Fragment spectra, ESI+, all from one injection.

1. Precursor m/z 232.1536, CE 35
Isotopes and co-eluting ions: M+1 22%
**over 70%** 85.0287 [C4H5O2+]
**10 to 30%** 173.0803 [C8H13O4+ loss of C3H9N]; 232.1537 [precursor]
**up to 10%** 60.0814 [C3H10N+]; 71.0497 [C4H7O+]; 85.0083; 85.0519; 144.1015 [C7H14NO2+ loss of C4H8O2]
Result: [M]+ of CAR 4:0, C11H22NO4; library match, given at the level the spectrum supports. Branching and the place of the chain on the backbone are not determined. Compound class: acylcarnitine. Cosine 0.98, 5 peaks. RT = 2.7 min

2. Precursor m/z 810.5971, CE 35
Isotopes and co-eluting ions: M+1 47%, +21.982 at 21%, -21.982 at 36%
**over 70%** 184.0729 [C5H15NO4P+]
**10 to 30%** 86.0969 [C5H12N+]
**up to 10%** 124.9999 [C2H6O4P+]; 148.9503; 184.1434; 185.0747; 199.1670; 262.0506; 297.3317; 535.0665
Result: PC 38:4, C46H84NO8P, [M+H]+; phosphatidylcholine by its class-specific fragments. RT = 3.3 min

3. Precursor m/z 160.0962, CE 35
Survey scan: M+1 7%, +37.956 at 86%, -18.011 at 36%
**over 70%** 116.0709 [C5H10NO2+ loss of C2H4O]
**30 to 70%** 90.0554 [C3H8NO2+ loss of C4H6O]
**10 to 30%** 72.0452 [C3H6NO+ loss of C4H8O2]; 125.1650; 134.0000
Result: The ion is C7H14NO3+. (p = 0.96). RT = 3.0 min.
Structure candidates for C7H13NO3 [M+H]+, most likely first: 0.07 2-ethenoxyethyl N,N-dimethylcarbamate, C=COCCOC(=O)N(C)C; 0.03 2-(butanoylamino)propanoic acid, CCCC(=O)NC(C)C(=O)O; 0.90 not listed

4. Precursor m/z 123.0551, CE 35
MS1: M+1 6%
**over 70%** 123.0551 [precursor]
**up to 10%** 80.0498 [C5H6N+ loss of HNCO]; 96.0446 [C5H6NO+ loss of HCN]; 106.0288 [C6H4NO+ loss of NH3]
Result: Nicotinamide, NC(=O)c1cccnc1; C6H6N2O, [M+H]+. No standard was run. Likely class: Pyridines and derivatives. (p = 0.91). RT = 2.8 min.
Structure candidates for C6H6N2O [M+H]+, most likely first: 0.91 Nicotinamide, NC(=O)c1cccnc1; 0.09 not listed

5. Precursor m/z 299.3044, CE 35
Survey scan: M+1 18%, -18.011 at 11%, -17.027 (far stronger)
**over 70%** 83.0858 [C6H11+]; 97.1015 [C7H13+]
**30 to 70%** 69.0704 [C5H9+]; 71.0860 [C5H11+]; 81.0704 [C6H9+]; 95.0858 [C7H11+]; 100.0756 [C5H10NO+]; 109.1014 [C8H13+]; 111.1169 [C8H15+]; 114.0913 [C6H12NO+]; 121.1010 [C9H13+]; 128.1070 [C7H14NO+]; 135.1164 [C10H15+]; 136.0616; 149.1324 [C11H17+]; 247.2416; 282.2793 [C18H36NO+ loss of NH3]
**10 to 30%** 57.0706 [C4H9+]; 67.0549 [C5H7+]; 72.0813 [C4H10N+]; 85.1017 [C6H13+]; 86.0605 [C4H8NO+]; 93.0705 [C7H9+]; 97.0653 [C6H9O+]; 107.0861 [C8H11+]; 111.0804 [C7H11O+]; 123.1169 [C9H15+]; 125.0962 [C8H13O+]; 137.0650; 139.1123 [C9H15O+]; 151.1486 [C11H19+]; 163.1481 [C12H19+]; 177.1642; 191.1795; 265.2517
**up to 10%** 153.1278 [C10H17O+]
Result: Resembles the [M+H]+ spectrum of FA 18:1 amide (m/z 282.2791); the precursor differs by +H3N. That gives C18H39N2O+. Most simply ammonia added, most simply the ammonium adduct of the same compound, position undetermined. Treat the relationship as a lead only. RT = 3.1 min

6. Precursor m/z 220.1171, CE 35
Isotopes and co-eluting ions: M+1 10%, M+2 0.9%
**over 70%** 90.0553 [C3H8NO2+]
**30 to 70%** 184.0966 [C9H14NO3+ loss of 2 H2O]; 202.1069 [C9H16NO4+ loss of H2O]
**10 to 30%** 98.0239 [C4H4NO2+]; 103.0755 [C5H11O2+ from *C(O)C(C)(C)CO]; 116.0342 [C4H6NO3+ from *C(=O)NCCC(=O)O]; 124.0755 [C7H10NO+ loss of C2H8O4]; 220.1175 [precursor]
**up to 10%** 57.0707 [C4H9+]; 59.0500 [C3H7O+]; 67.0549 [C5H7+]; 69.0705 [C5H9+]; 72.0449 [C3H6NO+]; 73.0289 [C3H5O2+]; 85.0652 [C5H9O+]; 87.0810 [C5H11O+]; 90.0316; 90.0769; 95.0493 [C6H7O+]; 100.0394 [C4H6NO2+]; 113.0601 [C6H9O2+]; 131.0699 [C6H11O3+ from *C(=O)C(O)C(C)(C)CO]; 132.1017; 142.0860 [C7H12NO2+ loss of C2H6O3]; 156.1021 [C8H14NO2+ loss of CH2O2 + H2O]; 160.0963 [C7H14NO3+ from *CNC(=O)C(O)C(C)(C)CO]; 166.0859 [C9H12NO2+ loss of 3 H2O]; 174.1119 [C8H16NO3+ loss of CH2O2]
Result: [M+H]+ of pantothenic acid (C9H17NO5); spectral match. CC(C)(CO)C(O)C(=O)NCCC(=O)O Regioisomers cannot be ruled out by MS2. Class: Organic oxygen compounds / Organooxygen compounds. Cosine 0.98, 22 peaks. RT = 3.3 min

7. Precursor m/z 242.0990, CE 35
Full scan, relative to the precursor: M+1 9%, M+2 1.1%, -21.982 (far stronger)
**over 70%** 242.0991 [precursor]
**10 to 30%** 112.0368 [C3H7NNaO2+]; 153.0518 [C6H10NaO3+ loss of C3H7NO2]; 224.0888 [C9H15NNaO4+ loss of H2O]
**up to 10%** 58.9608; 100.0956; 109.0764; 171.0620 [C6H12NaO4+ loss of C3H5NO]; 194.0781 [C8H13NNaO3+ loss of CH4O2]
Result: C9H17NO5, seen as [M+Na]+. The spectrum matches pantothenic acid, CC(C)(CO)C(O)C(=O)NCCC(=O)O (MSI level 2). Regioisomers cannot be ruled out by MS2. Class: Organooxygen compounds. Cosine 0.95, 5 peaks. RT = 3.1 min

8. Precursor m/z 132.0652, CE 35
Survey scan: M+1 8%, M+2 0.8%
**over 70%** 90.0552 [C3H8NO2+ loss of C2H2O]
**10 to 30%** 86.0604 [C4H8NO+ loss of CH2O2]; 88.0396 [C3H6NO2+ loss of C2H4O]
**up to 10%** 56.0500; 58.0659; 67.9488; 74.0607; 84.0444; 86.0969; 90.0335; 90.0795; 102.0548; 104.0707 [C4H10NO2+ loss of CO]; 109.0869; 114.0551; 121.0448; 132.0650 [precursor]
Result: Likely formula C5H9NO3 ([M+H]+, ion C5H10NO3+). Likely class: Carboxylic acids and derivatives. (p = 0.97). RT = 3.4 min.
Structure candidates for C5H9NO3 [M+H]+, most likely first: 0.31 4-hydroxyproline, O=C(O)C1CC(O)CN1; 0.11 N-acetylalanine, CC(=O)NC(C)C(=O)O; 0.58 not listed

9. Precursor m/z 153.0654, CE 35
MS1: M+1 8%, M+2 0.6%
**over 70%** 153.0654 [precursor]
**up to 10%** 92.0503 [C6H6N+ loss of CH3NO2]; 107.0860; 110.0607 [C6H8NO+ loss of HNCO]; 122.0244 [C6H4NO2+ loss of CH5N]; 126.0557 [C6H8NO2+ loss of HCN]; 136.0388 [C7H6NO2+ loss of NH3]
Result: N1-Methyl-2-pyridone-5-carboxamide, Cn1cc(C(N)=O)ccc1=O; C7H8N2O2, [M+H]+. No standard was run. Likely class: Pyridines and derivatives. (p = 0.93). RT = 2.6 min.
Structure candidates for C7H8N2O2 [M+H]+, most likely first: 0.93 N1-Methyl-2-pyridone-5-carboxamide, Cn1cc(C(N)=O)ccc1=O; 0.07 not listed

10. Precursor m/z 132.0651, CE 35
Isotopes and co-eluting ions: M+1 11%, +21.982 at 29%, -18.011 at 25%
**over 70%** 86.0603 [C4H8NO+ loss of CH2O2]; 88.0396 [C3H6NO2+ loss of C2H4O]
**30 to 70%** 132.0655 [precursor]
**10 to 30%** 56.0502 [C3H6N+ loss of C2H4O3]; 60.0297; 72.0552; 80.0937; 104.0706 [C4H10NO2+ loss of CO]
Result: The ion is C5H10NO3+. Likely class: Carboxylic acids and derivatives. (p = 0.99). RT = 3.0 min

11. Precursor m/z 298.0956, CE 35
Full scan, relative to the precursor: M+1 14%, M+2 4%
**over 70%** 136.0614 [C5H6N5+ protonated adenine]
**up to 10%** 61.0112 [C2H5S+]; 75.0267 [C3H7S+]; 97.0285 [C5H5O2+]; 103.0213 [C4H7OS+]; 136.0204; 136.0414; 136.0990; 145.0314 [C6H9O2S+]; 163.0416 [C6H11O3S+ from *C1OC(CSC)C(O)C1O]; 257.2660
Result: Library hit: 5'-methylthioadenosine; C11H15N5O3S; [M+H]+; CSCC1OC(n2cnc3c(N)ncnc32)C(O)C1O. Compound class: 5-deoxyribonucleosides. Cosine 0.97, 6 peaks. RT = 2.7 min

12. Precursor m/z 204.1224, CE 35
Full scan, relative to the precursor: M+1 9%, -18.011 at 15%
**over 70%** 90.0552 [C3H8NO2+]
**10 to 30%** 69.0706 [C5H9+]; 73.0653 [C4H9O+]; 83.0498 [C5H7O+]; 97.0650 [C6H9O+]; 115.0759 [C6H11O2+ loss of C3H7NO2]
**up to 10%** 61.0634; 72.0452 [C3H6NO+]; 90.9680; 95.0857 [C7H11+]; 102.0551 [C4H8NO2+]; 113.8880; 126.0918 [C7H12NO+ loss of C2H6O3]; 130.0498 [C5H8NO3+ loss of C4H10O]; 141.0917 [C8H13O2+ loss of CH5NO2]; 158.1175 [C8H16NO2+ loss of CH2O2]; 159.1021 [C8H15O3+ loss of CH3NO]; 164.1621; 169.0859 [C9H13O3+ loss of H2O + NH3]; 186.1122 [C9H16NO3+ loss of H2O]; 204.1230 [precursor]
Result: The ion is C9H18NO4+. Likely class: Carboxylic acids and derivatives. (p = 0.99). RT = 2.7 min

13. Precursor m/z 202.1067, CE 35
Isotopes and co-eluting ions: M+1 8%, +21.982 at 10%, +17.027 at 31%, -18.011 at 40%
**over 70%** 90.0552 [C3H8NO2+]
**30 to 70%** 126.0548 [C6H8NO2+ loss of C3H8O2]; 140.0706 [C7H10NO2+ loss of C2H6O2]
**10 to 30%** 69.0705 [C5H9+]; 73.0653 [C4H9O+]; 74.0607 [C3H8NO+]; 84.0451 [C4H6NO+]; 115.0756 [C6H11O2+ loss of C3H5NO2]; 123.0802 [C8H11O+ loss of CH5NO3]; 130.0863 [C6H12NO2+ loss of C3H4O2]; 169.0850; 186.0757 [C8H12NO4+ loss of CH4]
Result: The ion is C9H16NO4+. (p = 0.99). RT = 3.2 min

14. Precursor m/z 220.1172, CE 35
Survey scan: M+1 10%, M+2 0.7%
**over 70%** 90.0552 [C3H8NO2+]
**30 to 70%** 184.0964 [C9H14NO3+ loss of 2 H2O]; 202.1068 [C9H16NO4+ loss of H2O]
**10 to 30%** 98.0239 [C4H4NO2+]; 103.0755 [C5H11O2+ from *C(O)C(C)(C)CO]; 116.0342 [C4H6NO3+ from *C(=O)NCCC(=O)O]; 124.0754 [C7H10NO+ loss of C2H8O4]; 142.0859 [C7H12NO2+ loss of C2H6O3]; 220.1171 [precursor]
**up to 10%** 57.0704 [C4H9+]; 59.0497 [C3H7O+]; 67.0546 [C5H7+]; 69.0704 [C5H9+]; 72.0449 [C3H6NO+]; 73.0288 [C3H5O2+]; 85.0650 [C5H9O+]; 86.0966 [C5H12N+]; 87.0807 [C5H11O+]; 90.0312; 90.0763; 95.0493 [C6H7O+]; 100.0395 [C4H6NO2+]; 113.0599 [C6H9O2+]; 131.0699 [C6H11O3+ from *C(=O)C(O)C(C)(C)CO]; 156.1017 [C8H14NO2+ loss of CH2O2 + H2O]; 160.0961 [C7H14NO3+ from *CNC(=O)C(O)C(C)(C)CO]; 166.0857 [C9H12NO2+ loss of 3 H2O]; 174.1122 [C8H16NO3+ loss of CH2O2]
Result: Neutral formula C9H17NO5 ([M+H]+); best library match pantothenic acid, SMILES CC(C)(CO)C(O)C(=O)NCCC(=O)O. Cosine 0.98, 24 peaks. RT = 3.0 min

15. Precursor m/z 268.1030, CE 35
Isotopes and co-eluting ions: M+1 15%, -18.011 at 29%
**over 70%** 136.0615 [C5H6N5+]
**up to 10%** 136.0234; 136.1036; 268.1025 [precursor]
Result: The ion is C10H14N5O4+. (p = 0.92). RT = 3.2 min.
Structure candidates for C10H13N5O4 [M+H]+, most likely first: 0.27 Adenosine, Nc1ncnc2c1ncn2C1OC(CO)C(O)C1O; 0.07 2-(hydroxymethyl)-5-(2-imino-1H-purin-9-yl)oxolane-3,4-diol, N=c1nc2c(c[nH]1)ncn2C1OC(CO)C(O)C1O; 0.06 2-(6-aminopurin-9-yl)-5-methoxyoxolane-3,4-diol, COC1OC(n2cnc3c(N)ncnc32)C(O)C1O; 0.60 not listed

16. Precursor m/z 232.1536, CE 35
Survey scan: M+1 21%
**over 70%** 85.0287 [C4H5O2+]
**10 to 30%** 173.0804 [C8H13O4+ loss of C3H9N]; 232.1537 [precursor]
**up to 10%** 60.0814 [C3H10N+]; 71.0495 [C4H7O+]; 85.0063; 144.1014 [C7H14NO2+ loss of C4H8O2]
Result: [M]+ of CAR 4:0, C11H22NO4; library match, given at the level the spectrum supports. Branching and the place of the chain on the backbone are not determined. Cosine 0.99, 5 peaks. RT = 3.1 min

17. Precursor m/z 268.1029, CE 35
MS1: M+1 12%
**over 70%** 136.0615 [C5H6N5+]
**up to 10%** 136.0238; 136.0834; 136.1053; 268.1032 [precursor]
Result: The ion is C10H14N5O4+. (p = 0.93). RT = 3.5 min.
Structure candidates for C10H13N5O4 [M+H]+, most likely first: 0.08 2-(hydroxymethyl)-5-(2-imino-1H-purin-9-yl)oxolane-3,4-diol, N=c1nc2c(c[nH]1)ncn2C1OC(CO)C(O)C1O; 0.06 Adenosine, Nc1ncnc2c1ncn2C1OC(CO)C(O)C1O; 0.03 Nc1nncc2c1ncn2C1OC(CO)C(O)C1O; 0.83 not listed

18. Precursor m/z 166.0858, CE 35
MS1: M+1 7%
**over 70%** 120.0807 [C8H10N+ loss of CH2O2]
**up to 10%** 73.0653; 103.0545 [C8H7+ loss of CH5NO2]; 107.0493 [C7H7O+ loss of C2H5NO]; 120.0448; 124.0867; 131.0490 [C9H7O+ loss of H2O + NH3]; 149.0594 [C9H9O2+ loss of NH3]; 166.0852 [precursor]
Result: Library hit: Phenylalanine; C9H11NO2; [M+H]+; NC(Cc1ccccc1)C(=O)O. Regioisomers cannot be ruled out by MS2. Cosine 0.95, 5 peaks. RT = 3.5 min

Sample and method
Source: Mus musculus
Mass spectrometer: Thermo Q Exactive Orbitrap
Run details: health: normal pregnancy (euglycemic); treatment: 13C-glucose infusion of dam for 3 hours; material: fetal brain; genotype: wild type dam; time: embryonic day 15
Data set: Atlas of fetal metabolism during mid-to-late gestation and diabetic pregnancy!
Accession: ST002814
